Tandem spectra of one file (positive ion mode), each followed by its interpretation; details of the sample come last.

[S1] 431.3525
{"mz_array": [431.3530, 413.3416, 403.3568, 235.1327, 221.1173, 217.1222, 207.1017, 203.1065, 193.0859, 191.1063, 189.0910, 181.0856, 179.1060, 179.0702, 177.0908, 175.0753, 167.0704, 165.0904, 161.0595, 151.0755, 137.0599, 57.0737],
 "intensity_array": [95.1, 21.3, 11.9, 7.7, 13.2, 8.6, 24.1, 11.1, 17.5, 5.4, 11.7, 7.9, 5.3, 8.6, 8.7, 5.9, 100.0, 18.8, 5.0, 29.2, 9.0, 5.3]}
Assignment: Ion formula C28H47O3+; adduct and structure open. (p = 0.99). Retention 320 s.
Peak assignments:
  431.3530 C28H47O3+ (precursor)
  413.3416 C28H45O2+
  403.3568 C27H47O2+
  235.1327 C14H19O3+
  221.1173 C13H17O3+
  217.1222 C14H17O2+
  207.1017 C12H15O3+
  203.1065 C13H15O2+
  193.0859 C11H13O3+
  191.1063 C12H15O2+
  189.0910 C12H13O2+
  181.0856 C10H13O3+
  179.1060 C11H15O2+
  179.0702 C10H11O3+
  177.0908 C11H13O2+
  175.0753 C11H11O2+
  167.0704 C9H11O3+
  165.0904 C10H13O2+
  161.0595 C10H9O2+
  151.0755 C9H11O2+
  137.0599 C8H9O2+

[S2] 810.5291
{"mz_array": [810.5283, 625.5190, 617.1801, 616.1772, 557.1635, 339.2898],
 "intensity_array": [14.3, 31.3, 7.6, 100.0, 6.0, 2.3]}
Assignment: phosphatidylserine; PS 38:5; C44H76NO10P; [M+H]+. Only the total of carbons and double bonds is known. Retention 325 s.

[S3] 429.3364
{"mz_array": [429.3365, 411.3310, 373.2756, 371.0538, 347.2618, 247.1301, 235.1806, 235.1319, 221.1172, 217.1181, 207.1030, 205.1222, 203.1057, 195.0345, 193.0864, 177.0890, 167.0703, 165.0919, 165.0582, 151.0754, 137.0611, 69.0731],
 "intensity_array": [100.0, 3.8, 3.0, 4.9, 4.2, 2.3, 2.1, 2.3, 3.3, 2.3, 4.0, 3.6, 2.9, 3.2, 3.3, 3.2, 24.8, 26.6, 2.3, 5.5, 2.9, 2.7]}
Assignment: Ion formula C28H45O3+; adduct and structure open. (p = 0.97). Retention 285 s.
Peak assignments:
  429.3365 C28H45O3+ (precursor)
  373.2756 C24H37O3+
  235.1319 C14H19O3+
  221.1172 C13H17O3+
  207.1030 C12H15O3+
  205.1222 C13H17O2+
  203.1057 C13H15O2+
  193.0864 C11H13O3+
  167.0703 C9H11O3+
  165.0919 C10H13O2+
  151.0754 C9H11O2+

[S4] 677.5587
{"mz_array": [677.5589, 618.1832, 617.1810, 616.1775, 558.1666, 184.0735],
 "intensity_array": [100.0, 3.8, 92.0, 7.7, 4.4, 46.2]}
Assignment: SM 32:0;O2, C37H77N2O6P, [M+H]+; sphingomyelin by its class-specific fragments. Retention 319 s.
Peak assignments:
  677.5589 C37H78N2O6P+ (precursor)
  184.0735 C5H15NO4P+

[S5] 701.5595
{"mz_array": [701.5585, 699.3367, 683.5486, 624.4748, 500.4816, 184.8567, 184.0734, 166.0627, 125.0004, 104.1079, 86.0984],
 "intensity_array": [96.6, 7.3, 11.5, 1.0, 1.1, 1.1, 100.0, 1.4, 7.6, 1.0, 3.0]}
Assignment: Lipid: SM 34:2;O2 (C39H77N2O6P, [M+H]+). Retention 309 s.
Peak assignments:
  701.5585 C39H78N2O6P+ (precursor)
  683.5486 C39H76N2O5P+
  184.0734 C5H15NO4P+
  125.0004 C2H6O4P+

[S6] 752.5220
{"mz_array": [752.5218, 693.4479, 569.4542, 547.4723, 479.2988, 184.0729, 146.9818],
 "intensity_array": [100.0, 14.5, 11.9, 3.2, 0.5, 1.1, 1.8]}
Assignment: C40H76NNaO8P+; most likely C40H76NO8P as [M+Na]+. No structure assigned. (p = 0.98). Retention 329 s.
Peak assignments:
  752.5218 C40H76NNaO8P+ (precursor)
  693.4479 C37H67NaO8P+
  146.9818 C2H5NaO4P+

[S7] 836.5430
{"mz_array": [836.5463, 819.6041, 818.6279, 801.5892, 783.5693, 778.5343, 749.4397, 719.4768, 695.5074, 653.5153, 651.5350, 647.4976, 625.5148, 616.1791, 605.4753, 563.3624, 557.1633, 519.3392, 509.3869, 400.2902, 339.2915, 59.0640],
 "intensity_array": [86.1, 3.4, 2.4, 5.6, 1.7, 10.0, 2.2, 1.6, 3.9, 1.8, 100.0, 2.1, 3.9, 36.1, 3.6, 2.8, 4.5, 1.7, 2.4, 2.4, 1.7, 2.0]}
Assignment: PS 40:6, C46H78NO10P, [M+H]+; phosphatidylserine by its class-specific fragments. Sum composition; the individual chains are not resolved. Retention 337 s.
Peak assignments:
  836.5463 C46H79NO10P+ (precursor)
  778.5343 C44H77NO8P+

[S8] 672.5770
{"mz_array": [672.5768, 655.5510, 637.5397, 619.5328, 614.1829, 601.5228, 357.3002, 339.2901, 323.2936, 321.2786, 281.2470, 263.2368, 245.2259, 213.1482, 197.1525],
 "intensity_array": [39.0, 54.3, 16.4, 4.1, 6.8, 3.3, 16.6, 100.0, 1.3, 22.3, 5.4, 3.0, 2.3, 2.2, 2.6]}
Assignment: Best ion formula, uncertain: C39H78NO7+. (p = 0.56). Retention 306 s.
Peak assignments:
  672.5768 C39H78NO7+ (precursor)
  655.5510 C39H75O7+
  637.5397 C39H73O6+
  619.5328 C39H71O5+
  357.3002 C21H41O4+
  339.2901 C21H39O3+
  321.2786 C21H37O2+
  281.2470 C18H33O2+

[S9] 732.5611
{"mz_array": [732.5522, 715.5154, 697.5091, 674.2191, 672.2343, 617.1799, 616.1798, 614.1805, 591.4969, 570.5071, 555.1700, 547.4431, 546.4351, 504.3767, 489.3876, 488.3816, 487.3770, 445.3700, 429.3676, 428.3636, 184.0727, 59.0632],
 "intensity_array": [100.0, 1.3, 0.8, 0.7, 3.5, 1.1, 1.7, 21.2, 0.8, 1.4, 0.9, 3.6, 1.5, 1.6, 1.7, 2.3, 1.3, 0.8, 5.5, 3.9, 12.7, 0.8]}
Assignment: Not annotated. Retention 316 s.

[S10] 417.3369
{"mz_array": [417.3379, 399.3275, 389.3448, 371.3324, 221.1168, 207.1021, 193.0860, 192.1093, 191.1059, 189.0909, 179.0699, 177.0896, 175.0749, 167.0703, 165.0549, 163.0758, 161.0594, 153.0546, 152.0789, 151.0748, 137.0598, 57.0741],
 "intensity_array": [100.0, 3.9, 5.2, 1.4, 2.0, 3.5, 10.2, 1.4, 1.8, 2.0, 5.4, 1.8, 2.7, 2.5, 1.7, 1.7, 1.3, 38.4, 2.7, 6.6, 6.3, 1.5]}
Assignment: Ion formula C27H45O3+; adduct and structure open. (p = 1.00). Retention 294 s.
Peak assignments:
  417.3379 C27H45O3+ (precursor)
  399.3275 C27H43O2+
  221.1168 C13H17O3+
  207.1021 C12H15O3+
  193.0860 C11H13O3+
  191.1059 C12H15O2+
  189.0909 C12H13O2+
  179.0699 C10H11O3+
  175.0749 C11H11O2+
  167.0703 C9H11O3+
  165.0549 C9H9O3+
  163.0758 C10H11O2+
  153.0546 C8H9O3+
  151.0748 C9H11O2+
  137.0598 C8H9O2+

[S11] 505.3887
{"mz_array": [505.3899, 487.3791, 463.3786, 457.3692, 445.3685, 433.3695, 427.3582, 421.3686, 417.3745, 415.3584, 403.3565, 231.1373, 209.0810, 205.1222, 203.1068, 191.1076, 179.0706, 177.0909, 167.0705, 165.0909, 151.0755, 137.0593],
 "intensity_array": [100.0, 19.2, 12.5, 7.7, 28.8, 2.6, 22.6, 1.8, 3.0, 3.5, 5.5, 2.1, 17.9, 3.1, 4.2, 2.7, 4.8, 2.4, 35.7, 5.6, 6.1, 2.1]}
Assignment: Formula only (level 4): ion C31H53O5+; adduct uncertain. Retention 336 s.
Peak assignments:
  505.3899 C31H53O5+ (precursor)
  487.3791 C31H51O4+
  463.3786 C29H51O4+
  457.3692 C30H49O3+
  445.3685 C29H49O3+
  433.3695 C28H49O3+
  427.3582 C29H47O2+
  421.3686 C27H49O3+
  417.3745 C28H49O2+
  415.3584 C28H47O2+
  403.3565 C27H47O2+
  231.1373 C15H19O2+
  209.0810 C11H13O4+
  205.1222 C13H17O2+
  203.1068 C13H15O2+
  191.1076 C12H15O2+
  179.0706 C10H11O3+
  177.0909 C11H13O2+
  167.0705 C9H11O3+
  165.0909 C10H13O2+
  151.0755 C9H11O2+
  137.0593 C8H9O2+

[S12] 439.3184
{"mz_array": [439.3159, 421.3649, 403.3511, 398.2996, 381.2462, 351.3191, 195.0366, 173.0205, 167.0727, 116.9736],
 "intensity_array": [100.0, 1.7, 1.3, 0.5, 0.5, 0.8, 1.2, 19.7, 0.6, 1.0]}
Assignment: Ion formula C27H44NaO3+; adduct and structure open. Another ion of the same compound would help confirm this. (p = 0.98). Retention 295 s.
Peak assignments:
  439.3159 C27H44NaO3+ (precursor)
  173.0205 C8H6NaO3+

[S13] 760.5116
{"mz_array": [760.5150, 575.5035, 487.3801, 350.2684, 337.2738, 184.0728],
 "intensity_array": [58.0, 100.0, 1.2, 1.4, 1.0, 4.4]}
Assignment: Lipid: PS 34:2 (C40H74NO10P, [M+H]+). Only the total of carbons and double bonds is known. Retention 322 s.
Peak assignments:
  760.5150 C40H75NO10P+ (precursor)
  575.5035 C37H67O4+

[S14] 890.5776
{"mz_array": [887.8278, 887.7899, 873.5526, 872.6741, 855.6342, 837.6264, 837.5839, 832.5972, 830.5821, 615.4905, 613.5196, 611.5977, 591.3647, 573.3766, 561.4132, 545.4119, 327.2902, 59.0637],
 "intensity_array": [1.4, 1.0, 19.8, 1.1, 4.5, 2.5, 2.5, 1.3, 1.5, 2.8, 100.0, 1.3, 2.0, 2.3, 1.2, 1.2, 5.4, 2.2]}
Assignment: phosphatidylinositol; PI 37:4; C46H81O13P; [M+NH4]+. Retention 335 s.
Peak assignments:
  873.5526 C46H82O13P+
  613.5196 C40H69O4+
  327.2902 C20H39O3+

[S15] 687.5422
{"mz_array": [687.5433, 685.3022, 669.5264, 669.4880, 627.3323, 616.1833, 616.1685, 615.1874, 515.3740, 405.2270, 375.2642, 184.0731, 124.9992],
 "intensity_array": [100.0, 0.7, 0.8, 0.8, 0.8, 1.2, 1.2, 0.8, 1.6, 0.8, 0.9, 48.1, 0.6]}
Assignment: Level 3: SM 33:2;O2 | C38H75N2O6P | [M+H]+. Retention 291 s.
Peak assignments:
  687.5433 C38H76N2O6P+ (precursor)
  184.0731 C5H15NO4P+

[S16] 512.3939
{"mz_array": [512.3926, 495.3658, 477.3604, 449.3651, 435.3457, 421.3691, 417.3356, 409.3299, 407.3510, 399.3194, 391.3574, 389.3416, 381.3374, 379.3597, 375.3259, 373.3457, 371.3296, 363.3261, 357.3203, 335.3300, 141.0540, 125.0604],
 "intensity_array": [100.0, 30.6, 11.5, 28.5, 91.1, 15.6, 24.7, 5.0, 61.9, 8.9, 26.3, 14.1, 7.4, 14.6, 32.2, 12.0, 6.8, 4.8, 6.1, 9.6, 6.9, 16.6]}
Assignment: C29H54NO6+; most likely C29H50O6 as [M+NH4]+. No structure assigned. (p = 0.94). Retention 287 s.
Peak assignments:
  512.3926 C29H54NO6+ (precursor)
  495.3658 C29H51O6+
  477.3604 C29H49O5+
  449.3651 C28H49O4+
  435.3457 C27H47O4+
  421.3691 C27H49O3+
  417.3356 C27H45O3+
  409.3299 C25H45O4+
  407.3510 C26H47O3+
  391.3574 C26H47O2+
  389.3416 C26H45O2+
  381.3374 C24H45O3+
  379.3597 C25H47O2+
  375.3259 C25H43O2+
  373.3457 C26H45O+
  371.3296 C26H43O+
  363.3261 C24H43O2+
  335.3300 C23H43O+
  141.0540 C7H9O3+
  125.0604 C7H9O2+

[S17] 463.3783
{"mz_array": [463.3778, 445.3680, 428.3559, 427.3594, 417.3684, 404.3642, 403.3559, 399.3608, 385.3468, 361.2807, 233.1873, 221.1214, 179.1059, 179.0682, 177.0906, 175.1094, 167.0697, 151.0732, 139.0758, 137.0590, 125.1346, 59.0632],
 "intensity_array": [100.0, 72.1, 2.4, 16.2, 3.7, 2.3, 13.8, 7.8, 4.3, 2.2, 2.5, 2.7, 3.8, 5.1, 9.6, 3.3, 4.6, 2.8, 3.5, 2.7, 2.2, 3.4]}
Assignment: C29H51O4+; most likely C29H50O4 as [M+H]+. No structure assigned. (p = 0.85). Retention 308 s.
Possible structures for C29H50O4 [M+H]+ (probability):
  12% CC1=C(C)C(=O)C2(CCC(C)(O)CCCC(C)CCCC(C)CCCC(C)C)OC2(C)C1=O
  11% Alpha-Tocospiro A, CC(=O)C1(O)C(C)=C(C)C(=O)C12CCC(C)(CCCC(C)CCCC(C)CCCC(C)C)O2
  11% CC1=C(CCC(C)(O)CCCC(C)CCCC(C)CCCC(C)C)C(=O)C2(C)OC2(C)C1=O
  5% CC(=O)C12OC(C)(CCCC(C)CCCC(C)CCCC(C)C)CCC1(O)C(=O)C(C)=C2C
  3% CC1=C2CCC(C)(CCCC(C)CCCC(C)CCCC(C)C)OC23OC3(C)C(C)(O)C1=O
  58% none of these
Peak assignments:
  463.3778 C29H51O4+ (precursor)
  445.3680 C29H49O3+
  427.3594 C29H47O2+
  403.3559 C27H47O2+
  399.3608 C28H47O+
  385.3468 C27H45O+
  179.1059 C11H15O2+
  177.0906 C11H13O2+
  167.0697 C9H11O3+
  139.0758 C8H11O2+

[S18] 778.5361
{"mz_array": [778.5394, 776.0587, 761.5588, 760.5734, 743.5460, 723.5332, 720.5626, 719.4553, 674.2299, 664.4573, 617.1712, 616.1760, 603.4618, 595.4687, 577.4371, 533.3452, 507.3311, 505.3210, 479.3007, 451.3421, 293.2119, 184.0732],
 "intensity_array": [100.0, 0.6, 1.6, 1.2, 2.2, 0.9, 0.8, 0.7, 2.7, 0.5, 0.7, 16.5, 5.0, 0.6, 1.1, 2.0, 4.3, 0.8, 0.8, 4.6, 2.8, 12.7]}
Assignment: phosphatidylcholine; PC 36:6; C44H76NO8P; [M+H]+. Retention 312 s.
Peak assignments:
  778.5394 C44H77NO8P+ (precursor)
  723.5332 C42H76O7P+
  577.4371 C35H62O4P+
  451.3421 C27H47O5+
  293.2119 C18H29O3+
  184.0732 C5H15NO4P+

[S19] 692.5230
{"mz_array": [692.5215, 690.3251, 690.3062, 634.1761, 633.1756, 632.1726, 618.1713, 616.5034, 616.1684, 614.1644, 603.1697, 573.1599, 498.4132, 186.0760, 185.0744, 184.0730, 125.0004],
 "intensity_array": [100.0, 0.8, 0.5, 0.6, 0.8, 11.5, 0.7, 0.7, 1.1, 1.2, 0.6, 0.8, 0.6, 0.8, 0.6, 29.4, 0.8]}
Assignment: phosphatidylcholine; PC 29:0; C37H74NO8P; [M+H]+. Sum composition; the individual chains are not resolved. Retention 331 s.
Peak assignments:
  692.5215 C37H75NO8P+ (precursor)
  184.0730 C5H15NO4P+

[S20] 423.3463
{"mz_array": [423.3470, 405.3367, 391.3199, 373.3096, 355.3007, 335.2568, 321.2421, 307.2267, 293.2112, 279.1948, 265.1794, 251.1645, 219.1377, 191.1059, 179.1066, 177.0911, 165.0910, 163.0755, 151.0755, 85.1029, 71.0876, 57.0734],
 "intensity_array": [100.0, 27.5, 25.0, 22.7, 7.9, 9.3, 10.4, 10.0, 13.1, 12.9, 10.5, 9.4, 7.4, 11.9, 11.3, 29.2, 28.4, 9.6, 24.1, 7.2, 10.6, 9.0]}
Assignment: Best ion formula, uncertain: C26H47O4+. (p = 0.69). Retention 292 s.
Peak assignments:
  423.3470 C26H47O4+ (precursor)
  405.3367 C26H45O3+
  391.3199 C25H43O3+
  373.3096 C25H41O2+
  355.3007 C25H39O+
  335.2568 C21H35O3+
  321.2421 C20H33O3+
  307.2267 C19H31O3+
  293.2112 C18H29O3+
  279.1948 C17H27O3+
  265.1794 C16H25O3+
  251.1645 C15H23O3+
  219.1377 C14H19O2+
  191.1059 C12H15O2+
  179.1066 C11H15O2+
  177.0911 C11H13O2+
  165.0910 C10H13O2+
  163.0755 C10H11O2+
  151.0755 C9H11O2+

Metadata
Organism: Homo sapiens
This injection: material: white subcutaneous adipose tissue; method: QTOF positive mode
Project: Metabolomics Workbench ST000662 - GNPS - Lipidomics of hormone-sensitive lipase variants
Tags: Metabolomics Workbench, ST000662, MS analysis
